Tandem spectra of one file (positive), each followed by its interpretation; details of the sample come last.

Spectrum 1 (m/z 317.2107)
mass=253.195;height=100 [C19H25+ (CH2O2 + H2O lost)]
mass=317.210;height=97 [C20H29O3+ precursor]
mass=211.148;height=85 [C16H19+]
mass=197.132;height=69 [C15H17+]
mass=243.210;height=63 [C18H27+ (C2H2O3 lost)]
mass=271.206;height=47 [C19H27O+ (CH2O2 lost)]
mass=299.204;height=35
mass=254.199;height=27
mass=215.145;height=25
mass=183.114;height=22
mass=201.125;height=20
mass=213.162;height=20
mass=243.136;height=19
mass=225.163;height=19 [C17H21+ (C3H8O3 lost)]
mass=233.117;height=19 [C14H17O3+ (C6H12 lost)]
mass=239.143;height=17 [C17H19O+ (C3H10O2 lost)]
mass=189.126;height=16 [C13H17O+]
mass=209.113;height=16
Annotation: The ion is C20H29O3+. Retention time: 5.0 min.

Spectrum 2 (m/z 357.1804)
mass=326.162;height=100 [C19H22N2O3+•]
mass=295.144;height=64 [C18H19N2O2+ (C2H6O2 lost)]
mass=327.165;height=24
mass=254.117;height=23 [C16H16NO2+]
mass=253.109;height=22 [C16H15NO2+•]
mass=255.114;height=16 [C15H15N2O2+]
mass=296.145;height=12
mass=298.169;height=10 [C18H22N2O2+•]
mass=255.088;height=7
mass=269.128;height=5 [C16H17N2O2+ (C4H8O2 lost)]
mass=297.124;height=5 [C17H17N2O3+ (C3H8O lost)]
mass=278.117;height=5 [C18H16NO2+ (C2H9NO2 lost)]
mass=226.086;height=4
mass=297.158;height=4
mass=309.157;height=3
mass=357.180;height=3 [C20H25N2O4+ precursor]
mass=213.078;height=3
mass=280.120;height=3
Annotation: Likely formula C20H24N2O4 ([M+H]+, ion C20H25N2O4+). Retention time: 3.4 min.
Possible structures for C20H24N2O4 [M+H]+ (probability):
CC=C1CNC2CC3(C(=O)N(OC)c4cc(O)ccc43)C3CC1C2CO3 0.08
CCC1=NC2CC3(C(=O)N(OC)c4cc(OC)ccc43)C3CC1C2CO3 0.08
none of these 0.84

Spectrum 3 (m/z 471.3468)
mass=189.163;height=100 [C14H21+]
mass=235.169;height=94 [C15H23O2+]
mass=205.158;height=52 [C14H21O+]
mass=425.340;height=52 [C29H45O2+ (CH2O2 lost)]
mass=203.180;height=42 [C15H23+]
mass=407.330;height=38 [C29H43O+ (CH2O2 + H2O lost)]
mass=217.158;height=37 [C15H21O+]
mass=231.174;height=33 [C16H23O+]
mass=471.351;height=30 [C30H47O4+ precursor]
mass=453.333;height=28
mass=191.180;height=26 [C14H23+]
mass=217.195;height=25 [C16H25+]
mass=175.151;height=24
mass=267.209;height=24
mass=187.148;height=21 [C14H19+]
mass=286.228;height=21 [C20H30O+•]
mass=215.180;height=20 [C16H23+]
mass=201.161;height=19
Annotation: The ion is C30H47O4+. Likely class: Prenol lipids. Retention time: 7.4 min.

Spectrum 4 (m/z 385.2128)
mass=339.169;height=100 [C20H23N2O3+ (C2H6O lost)]
mass=354.192;height=79 [C21H26N2O3+•]
mass=340.170;height=34
mass=178.121;height=24
mass=326.197;height=21 [C20H26N2O2+•]
mass=355.202;height=16 [C21H27N2O3+ (CH2O lost)]
mass=353.182;height=14
mass=356.208;height=13 [C21H28N2O3+•]
mass=255.116;height=13 [C20H15+]
mass=323.181;height=11
mass=312.196;height=11 [C20H26NO2+ (C2H3NO2 lost)]
mass=311.173;height=10
mass=179.129;height=10
mass=234.093;height=9
mass=325.162;height=8
mass=383.199;height=8
mass=385.218;height=8
mass=215.099;height=7
Annotation: The ion is C22H29N2O4+. Retention time: 3.9 min.

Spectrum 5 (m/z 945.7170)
mass=409.344;height=100 [C29H45O+]
mass=205.159;height=85 [C14H21O+]
mass=437.341;height=56 [C30H45O2+]
mass=189.163;height=45 [C14H21+]
mass=427.357;height=41 [C29H47O2+]
mass=410.352;height=38
mass=207.175;height=29
mass=455.351;height=27 [C30H47O3+]
mass=428.361;height=26
mass=249.185;height=25 [C16H25O2+]
mass=471.344;height=23
mass=205.193;height=23
mass=438.351;height=21 [C30H46O2+•]
mass=943.999;height=20
mass=313.250;height=19
mass=203.176;height=16
mass=190.165;height=16
mass=187.149;height=15 [C14H19+]
Annotation: The ion is C60H97O8+. Likely class: Prenol lipids. Retention time: 6.8 min.
Possible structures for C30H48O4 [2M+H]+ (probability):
Maslinic acid, CC1(C)CCC2(C(=O)O)CCC3(C)C(=CCC4C5(C)CC(O)C(O)C(C)(C)C5CCC43C)C2C1 0.30
Corosolic acid, CC1CCC2(C(=O)O)CCC3(C)C(=CCC4C5(C)CC(O)C(O)C(C)(C)C5CCC43C)C2C1C 0.24
none of these 0.46

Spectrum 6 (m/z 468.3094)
mass=327.291;height=100 [C20H39O3+]
mass=328.294;height=34
mass=245.159;height=27
mass=233.155;height=22
mass=405.312;height=21
mass=468.310;height=19 [C22H47NO7P+ precursor]
mass=296.290;height=18
mass=235.172;height=14
mass=173.133;height=13 [C13H17+]
mass=215.178;height=13
mass=329.298;height=12
mass=383.253;height=12
mass=287.172;height=11
mass=453.335;height=11
mass=173.101;height=11
mass=176.147;height=10
mass=234.158;height=10
mass=307.207;height=10
Annotation: Fragments are those of a lysophosphatidylethanolamine. Mass fits LPE 17:0, C22H46NO7P, as [M+H]+. Retention time: 6.8 min.

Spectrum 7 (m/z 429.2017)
mass=381.180;height=100 [C22H25N2O4+ (CH4O2 lost)]
mass=339.171;height=22 [C20H23N2O3+ (C3H6O3 lost)]
mass=351.172;height=21 [C21H23N2O3+ (C2H6O3 lost)]
mass=382.185;height=20
mass=291.149;height=12 [C19H19N2O+]
mass=429.206;height=7 [C23H29N2O6+ precursor]
mass=352.168;height=5
mass=340.173;height=5
mass=321.161;height=4
mass=265.135;height=4
mass=248.108;height=3
mass=216.067;height=3
mass=249.118;height=3
mass=263.118;height=3
mass=292.158;height=3
mass=180.098;height=2
mass=380.167;height=2
mass=293.158;height=2
Annotation: The ion is C23H29N2O6+. Retention time: 3.6 min.

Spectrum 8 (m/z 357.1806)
mass=326.163;height=100 [C19H22N2O3+•]
mass=295.144;height=69 [C18H19N2O2+ (C2H6O2 lost)]
mass=254.117;height=28 [C16H16NO2+]
mass=253.109;height=22 [C16H15NO2+•]
mass=327.169;height=22
mass=255.112;height=17 [C15H15N2O2+]
mass=296.150;height=13
mass=278.119;height=7
mass=298.165;height=6
mass=269.128;height=6 [C16H17N2O2+ (C4H8O2 lost)]
mass=309.158;height=6 [C19H21N2O2+ (CH4O2 lost)]
mass=226.087;height=5 [C14H12NO2+]
mass=297.124;height=4 [C17H17N2O3+ (C3H8O lost)]
mass=213.080;height=4
mass=328.170;height=4
mass=357.179;height=3 [C20H25N2O4+ precursor]
mass=267.145;height=3
mass=279.112;height=3
Annotation: Likely formula C20H24N2O4 ([M+H]+, ion C20H25N2O4+). Retention time: 3.3 min.
Possible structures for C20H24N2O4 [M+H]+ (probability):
CC=C1CNC2CC3(C(=O)N(OC)c4cc(O)ccc43)C3CC1C2CO3 0.08
CCC1=NC2CC3(C(=O)N(OC)c4cc(OC)ccc43)C3CC1C2CO3 0.08
none of these 0.84

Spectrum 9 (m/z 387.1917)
mass=356.171;height=100 [C20H24N2O4+•]
mass=277.133;height=60 [C18H17N2O+]
mass=339.170;height=52 [C20H23N2O3+ (CH4O2 lost)]
mass=295.142;height=43 [C15H21NO5+•]
mass=357.174;height=27
mass=325.155;height=24 [C19H21N2O3+ (C2H6O2 lost)]
mass=339.136;height=22
mass=278.137;height=19
mass=387.191;height=15 [C21H27N2O5+ precursor]
mass=326.158;height=10
mass=328.176;height=8
mass=323.140;height=8
mass=291.142;height=7
mass=340.171;height=7
mass=296.145;height=6
mass=307.144;height=6 [C19H19N2O2+ (C2H8O3 lost)]
mass=329.180;height=6
mass=297.167;height=6
Annotation: Likely formula C21H26N2O5 ([M+H]+, ion C21H27N2O5+). Likely class: Gelsemium alkaloids. Retention time: 2.7 min.

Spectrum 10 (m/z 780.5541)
mass=184.073;height=100 [C5H15NO4P+]
mass=357.070;height=43
mass=355.071;height=38
mass=356.070;height=38
mass=359.029;height=33
mass=423.363;height=32 [C30H47O+]
mass=693.988;height=22
mass=299.062;height=20
mass=429.087;height=18
mass=223.063;height=17 [C14H9NO2+•]
mass=360.027;height=17
mass=285.008;height=16
mass=301.067;height=15
mass=281.051;height=13
mass=361.022;height=13
mass=342.013;height=13
mass=437.342;height=11 [C30H45O2+]
mass=300.062;height=11 [C12H15NO6P+]
Annotation: phosphatidylcholine; PC 36:5; C44H78NO8P; [M+H]+. Sum composition; the individual chains are not resolved. Retention time: 10.0 min.

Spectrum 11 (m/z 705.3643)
mass=353.186;height=100 [C21H25N2O3+]
mass=322.167;height=48 [C20H22N2O2+•]
mass=354.188;height=24
mass=323.172;height=9
Annotation: The ion is C42H49N4O6+. Retention time: 3.2 min.

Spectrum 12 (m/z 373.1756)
mass=313.117;height=100 [C17H17N2O4+ (C3H8O lost)]
mass=213.079;height=72 [C13H11NO2+•]
mass=342.157;height=56 [C19H22N2O4+•]
mass=314.122;height=18
mass=268.094;height=16
mass=344.173;height=15 [C19H24N2O4+•]
mass=315.132;height=14 [C17H19N2O4+ (C3H6O lost)]
mass=198.054;height=10 [C12H8NO2+]
mass=259.081;height=10
mass=343.166;height=9 [C19H23N2O4+ (CH2O lost)]
mass=323.172;height=8
mass=240.107;height=7
mass=373.172;height=7 [C20H25N2O5+ precursor]
mass=204.089;height=7
mass=269.127;height=7
mass=241.072;height=6
mass=176.066;height=6
mass=330.157;height=6
Annotation: Likely formula C20H24N2O5 ([M+H]+, ion C20H25N2O5+). Retention time: 3.6 min.

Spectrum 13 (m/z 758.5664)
mass=184.073;height=100 [C5H15NO4P+]
mass=599.500;height=13 [C39H67O4+]
mass=600.502;height=10
mass=437.341;height=8
mass=573.489;height=8 [C37H65O4+]
mass=758.567;height=6 [C42H81NO8P+ precursor]
mass=201.164;height=6 [C15H21+]
mass=423.370;height=5
mass=618.563;height=5
mass=574.494;height=5 [C33H69NO4P+]
mass=563.503;height=5 [C36H67O4+]
mass=257.231;height=5
mass=249.188;height=4
mass=575.503;height=4 [C37H67O4+]
mass=469.324;height=4
mass=617.556;height=4
mass=195.006;height=4
mass=319.148;height=4
Annotation: Fragments are those of a phosphatidylcholine. Mass fits PC 34:2, C42H80NO8P, as [M+H]+. Sum composition; the individual chains are not resolved. Retention time: 9.1 min.

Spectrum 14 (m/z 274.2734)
mass=274.274;height=100 [C16H36NO2+ precursor]
mass=256.264;height=22 [C16H34NO+ (H2O lost)]
mass=255.134;height=3
mass=230.244;height=3
mass=215.061;height=2
mass=202.089;height=2
mass=236.967;height=2
mass=190.034;height=2
mass=189.085;height=1
Annotation: The ion is C16H36NO2+. Retention time: 5.3 min.

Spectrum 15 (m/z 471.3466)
mass=189.163;height=100 [C14H21+]
mass=407.331;height=48 [C29H43O+ (CH2O2 + H2O lost)]
mass=235.169;height=47 [C15H23O2+]
mass=187.148;height=43 [C14H19+]
mass=425.342;height=40 [C29H45O2+ (CH2O2 lost)]
mass=203.178;height=39
mass=285.221;height=35 [C20H29O+]
mass=217.157;height=33
mass=175.148;height=33 [C13H19+]
mass=203.142;height=31 [C14H19O+]
mass=213.165;height=29
mass=217.193;height=28
mass=471.347;height=27 [C30H47O4+ precursor]
mass=205.161;height=27
mass=201.163;height=24 [C15H21+]
mass=191.180;height=23 [C14H23+]
mass=267.211;height=21 [C20H27+]
mass=273.221;height=20 [C19H29O+]
Annotation: Likely formula C30H46O4 ([M+H]+, ion C30H47O4+). Likely class: Prenol lipids. Retention time: 7.4 min.

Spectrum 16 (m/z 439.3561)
mass=340.276;height=100 [C24H36O+•]
mass=341.280;height=32
mass=325.253;height=30 [C23H33O+]
mass=437.340;height=24
mass=439.357;height=23 [C30H47O2+ precursor]
mass=326.257;height=16
mass=339.268;height=15 [C24H35O+]
mass=201.128;height=15 [C14H17O+]
mass=421.343;height=13
mass=311.239;height=11
mass=191.181;height=10
mass=187.110;height=10
mass=233.154;height=9 [C15H21O2+]
mass=342.285;height=9
mass=203.178;height=8
mass=173.132;height=8 [C13H17+]
mass=217.158;height=7 [C15H21O+]
mass=175.149;height=6
Annotation: The ion is C30H47O2+. Retention time: 8.8 min.

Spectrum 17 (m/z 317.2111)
mass=253.195;height=100 [C19H25+ (CH2O2 + H2O lost)]
mass=271.206;height=75 [C19H27O+ (CH2O2 lost)]
mass=317.210;height=74 [C20H29O3+ precursor]
mass=197.133;height=39 [C15H17+]
mass=215.142;height=34 [C15H19O+]
mass=299.198;height=29
mass=243.210;height=24 [C18H27+ (C2H2O3 lost)]
mass=254.207;height=22
mass=209.129;height=20
mass=200.152;height=19
mass=169.098;height=17
mass=233.119;height=15
mass=176.114;height=14
mass=211.152;height=14
mass=173.132;height=14 [C13H17+]
mass=229.163;height=13
mass=199.146;height=13
mass=227.177;height=13
Annotation: The ion is C20H29O3+. Retention time: 5.4 min.

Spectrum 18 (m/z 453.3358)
mass=201.163;height=100 [C15H21+]
mass=187.148;height=50 [C14H19+]
mass=189.164;height=48 [C14H21+]
mass=219.172;height=45
mass=407.328;height=38
mass=215.179;height=34 [C16H23+]
mass=213.164;height=30 [C16H21+]
mass=203.180;height=23 [C15H23+]
mass=199.147;height=22
mass=241.194;height=18
mass=173.130;height=15
mass=243.207;height=15
mass=190.166;height=15
mass=191.146;height=13
mass=267.211;height=12 [C20H27+]
mass=191.174;height=10
mass=389.322;height=10
mass=261.183;height=10
Annotation: The ion is C30H45O3+. Retention time: 5.6 min.

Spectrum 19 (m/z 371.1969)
mass=340.177;height=100 [C20H24N2O3+•]
mass=325.155;height=71 [C19H21N2O3+ (C2H6O lost)]
mass=313.155;height=34 [C18H21N2O3+ (C3H6O lost)]
mass=311.137;height=25
mass=176.070;height=15 [C10H10NO2+]
mass=342.192;height=14 [C20H26N2O3+•]
mass=177.077;height=14
mass=326.158;height=12
mass=283.146;height=10
mass=297.160;height=10 [C18H21N2O2+ (C3H6O2 lost)]
mass=341.179;height=9
mass=312.179;height=8
mass=215.083;height=8
mass=371.198;height=7 [C21H27N2O4+ precursor]
mass=238.088;height=7
mass=309.161;height=7 [C19H21N2O2+ (C2H6O2 lost)]
mass=312.136;height=7
mass=175.067;height=6
Annotation: Likely formula C21H26N2O4 ([M+H]+, ion C21H27N2O4+). Likely class: Gelsemium alkaloids. Retention time: 3.9 min.
Possible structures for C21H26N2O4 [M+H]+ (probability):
Humantenirine, CC=C1CNC2CC3(C(=O)N(OC)c4cc(OC)ccc43)C3CC1C2CO3 0.17
CC=C1CN(C)C2CC3(C(=O)N(OC)c4cc(O)ccc43)C3CC1C2CO3 0.03
none of these 0.80

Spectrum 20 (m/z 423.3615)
mass=423.361;height=100 [C30H47O+ precursor]
mass=285.222;height=82 [C20H29O+]
mass=269.226;height=53 [C20H29+]
mass=405.352;height=39 [C30H45+ (H2O lost)]
mass=243.210;height=31 [C18H27+]
mass=215.180;height=27 [C16H23+]
mass=189.163;height=24 [C14H21+]
mass=267.209;height=23 [C20H27+]
mass=271.239;height=20
mass=185.134;height=19
mass=407.367;height=18
mass=199.148;height=17 [C15H19+]
mass=203.177;height=16
mass=311.272;height=16 [C23H35+]
mass=309.256;height=15 [C23H33+]
mass=241.194;height=14 [C18H25+]
mass=229.192;height=13
mass=205.197;height=13
Annotation: The ion is C30H47O+. Retention time: 9.3 min.

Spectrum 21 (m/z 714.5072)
mass=573.486;height=100 [C37H65O4+]
mass=423.363;height=82
mass=575.501;height=74 [C37H67O4+]
mass=574.491;height=65
mass=595.471;height=36 [C32H68O7P+]
mass=424.368;height=34
mass=576.508;height=34
mass=661.495;height=18
mass=712.481;height=17
mass=662.502;height=15
mass=317.245;height=15
mass=335.257;height=15 [C21H35O3+]
mass=261.224;height=12
mass=596.475;height=12
mass=714.516;height=11
mass=425.369;height=11
mass=711.504;height=10
mass=437.342;height=9
Annotation: Level 3: PE 34:3 | C39H72NO8P | [M+H]+. Retention time: 9.0 min.

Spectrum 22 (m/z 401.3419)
mass=383.331;height=100 [C27H43O+ (H2O lost)]
mass=245.190;height=34 [C17H25O+]
mass=384.332;height=27
mass=259.207;height=18
mass=401.341;height=17 [C27H45O2+ precursor]
mass=287.240;height=9
mass=189.163;height=6
mass=231.172;height=6
mass=365.322;height=6
mass=203.142;height=5 [C14H19O+]
mass=260.207;height=5
mass=257.186;height=5
mass=385.339;height=5
mass=383.389;height=5
mass=213.162;height=4
mass=323.273;height=4 [C24H35+ (C3H10O2 lost)]
mass=203.180;height=4
mass=217.194;height=4
Annotation: Likely formula C27H44O2 ([M+H]+, ion C27H45O2+). Likely class: Steroids and steroid derivatives. Retention time: 8.2 min.
Possible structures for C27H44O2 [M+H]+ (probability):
alfacalcidol, C=C1C(=CC=C2CCCC3(C)C2CCC3C(C)CCCC(C)C)CC(O)CC1O 0.31
cholesta-5,7-dien-3beta,4beta-diol, CC(C)CCCC(C)C1CCC2C3=CC=C4C(O)C(O)CCC4(C)C3CCC21C 0.11
cholesta-5,7-dien-3beta,25-diol, CC(CCCC(C)(C)O)C1CCC2C3=CC=C4CC(O)CCC4(C)C3CCC21C 0.09
none of these 0.49

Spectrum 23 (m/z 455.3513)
mass=203.180;height=100 [C15H23+]
mass=409.347;height=69 [C29H45O+ (CH2O2 lost)]
mass=205.160;height=55
mass=189.163;height=50 [C14H21+]
mass=215.178;height=41 [C16H23+]
mass=187.150;height=39
mass=201.163;height=38
mass=177.165;height=30
mass=287.199;height=24 [C19H27O2+]
mass=439.321;height=21 [C29H43O3+ (CH4 lost)]
mass=191.176;height=19
mass=421.309;height=19 [C29H41O2+ (CH6O lost)]
mass=437.339;height=17 [C30H45O2+ (H2O lost)]
mass=453.330;height=17
mass=185.132;height=16 [C14H17+]
mass=253.195;height=16 [C19H25+]
mass=175.147;height=15
mass=261.186;height=15 [C17H25O2+]
Annotation: The ion is C30H47O3+. Likely class: Prenol lipids. Retention time: 6.8 min.
Possible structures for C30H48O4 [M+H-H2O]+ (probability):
Corosolic acid, CC1CCC2(C(=O)O)CCC3(C)C(=CCC4C5(C)CC(O)C(O)C(C)(C)C5CCC43C)C2C1C 0.09
Hederagenin, CC1(C)CCC2(C(=O)O)CCC3(C)C(=CCC4C5(C)CCC(O)C(C)(CO)C5CCC43C)C2C1 0.08
Pomolic acid, CC1CCC2(C(=O)O)CCC3(C)C(=CCC4C5(C)CCC(O)C(C)(C)C5CCC43C)C2C1(C)O 0.03
none of these 0.80

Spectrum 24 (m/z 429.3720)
mass=205.123;height=100 [C13H17O2+]
mass=191.107;height=80 [C12H15O2+]
mass=219.136;height=46
mass=177.091;height=41 [C11H13O2+]
mass=429.374;height=36 [C29H49O2+ precursor]
mass=175.113;height=25
mass=233.158;height=24
mass=201.128;height=18 [C14H17O+]
mass=401.340;height=18 [C27H45O2+ (C2H4 lost)]
mass=191.142;height=17 [C13H19O+]
mass=411.363;height=16 [C29H47O+ (H2O lost)]
mass=187.110;height=16
mass=261.184;height=16 [C17H25O2+]
mass=275.199;height=16
mass=177.131;height=16
mass=215.144;height=15 [C15H19O+]
mass=165.092;height=13
mass=173.098;height=13
Annotation: The ion is C29H49O2+. Retention time: 10.1 min.

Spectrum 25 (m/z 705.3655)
mass=353.186;height=100 [C21H25N2O3+]
mass=322.167;height=31 [C20H22N2O2+•]
mass=354.189;height=21
mass=323.171;height=11
mass=304.161;height=2
mass=324.172;height=2
mass=291.148;height=2
Annotation: The ion is C42H49N4O6+. Retention time: 3.2 min.

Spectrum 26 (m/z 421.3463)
mass=217.158;height=100 [C15H21O+]
mass=173.132;height=21 [C13H17+]
mass=189.165;height=18
mass=199.147;height=12 [C15H19+]
mass=217.196;height=12 [C16H25+]
mass=421.347;height=12 [C30H45O+ precursor]
mass=191.176;height=11
mass=227.178;height=10 [C17H23+]
mass=233.190;height=10 [C16H25O+]
mass=239.175;height=10
mass=225.163;height=9 [C17H21+]
mass=175.109;height=9
mass=283.206;height=8 [C20H27O+]
mass=175.147;height=8 [C13H19+]
mass=215.178;height=8 [C16H23+]
mass=219.173;height=8
mass=184.129;height=7
mass=267.212;height=7
Annotation: The ion is C30H45O+. Retention time: 10.0 min.

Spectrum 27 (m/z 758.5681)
mass=184.072;height=100 [C5H15NO4P+]
mass=392.228;height=14
mass=755.334;height=13
mass=713.962;height=13
mass=201.160;height=12
mass=268.219;height=12
mass=755.454;height=11
mass=339.271;height=11
mass=237.024;height=10
mass=271.223;height=10
mass=416.330;height=9
mass=313.140;height=9 [C12H26O7P+]
mass=461.316;height=9
mass=627.036;height=9
mass=756.488;height=9
mass=360.121;height=9 [C15H23NO7P+]
mass=421.274;height=9
mass=340.190;height=8 [C21H26NO3+]
Annotation: Level 3: PC 34:2 | C42H80NO8P | [M+H]+. Retention time: 7.1 min.

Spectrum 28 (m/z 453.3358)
mass=201.164;height=100 [C15H21+]
mass=407.332;height=62 [C29H43O+ (CH2O2 lost)]
mass=219.174;height=60 [C15H23O+]
mass=189.162;height=55
mass=215.181;height=48
mass=187.147;height=47 [C14H19+]
mass=213.164;height=46 [C16H21+]
mass=203.178;height=32 [C15H23+]
mass=241.196;height=27 [C18H25+]
mass=202.166;height=24
mass=191.178;height=23
mass=267.209;height=21
mass=408.333;height=20
mass=191.145;height=19
mass=173.132;height=16 [C13H17+]
mass=243.212;height=15
mass=190.165;height=15
mass=255.212;height=15
Annotation: The ion is C30H45O3+. Retention time: 5.6 min.

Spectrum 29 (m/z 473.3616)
mass=201.163;height=100 [C15H21+]
mass=189.163;height=75 [C14H21+]
mass=191.180;height=70 [C14H23+]
mass=203.181;height=60
mass=187.149;height=48
mass=247.170;height=45 [C16H23O2+]
mass=235.170;height=44 [C15H23O2+]
mass=213.163;height=38 [C16H21+]
mass=215.177;height=34
mass=241.195;height=34 [C18H25+]
mass=219.175;height=30 [C15H23O+]
mass=435.323;height=29
mass=202.168;height=29
mass=199.148;height=29 [C15H19+]
mass=409.348;height=29 [C29H45O+ (CH2O2 + H2O lost)]
mass=173.131;height=26
mass=229.197;height=24
mass=453.293;height=20
Annotation: The ion is C30H49O4+. Retention time: 6.5 min.
Possible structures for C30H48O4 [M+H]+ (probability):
Triptotriterpenic acid A, CC1(C(=O)O)CC(O)C2(C)CCC3(C)C(=CCC4C5(C)CCC(O)C(C)(C)C5CCC43C)C2C1 0.14
Pomolic acid, CC1CCC2(C(=O)O)CCC3(C)C(=CCC4C5(C)CCC(O)C(C)(C)C5CCC43C)C2C1(C)O 0.13
Echinocystic acid, CC1(C)CCC2(C(=O)O)C(O)CC3(C)C(=CCC4C5(C)CCC(O)C(C)(C)C5CCC43C)C2C1 0.08
none of these 0.65

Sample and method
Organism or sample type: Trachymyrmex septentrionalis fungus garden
Acquired on: maXis
Sample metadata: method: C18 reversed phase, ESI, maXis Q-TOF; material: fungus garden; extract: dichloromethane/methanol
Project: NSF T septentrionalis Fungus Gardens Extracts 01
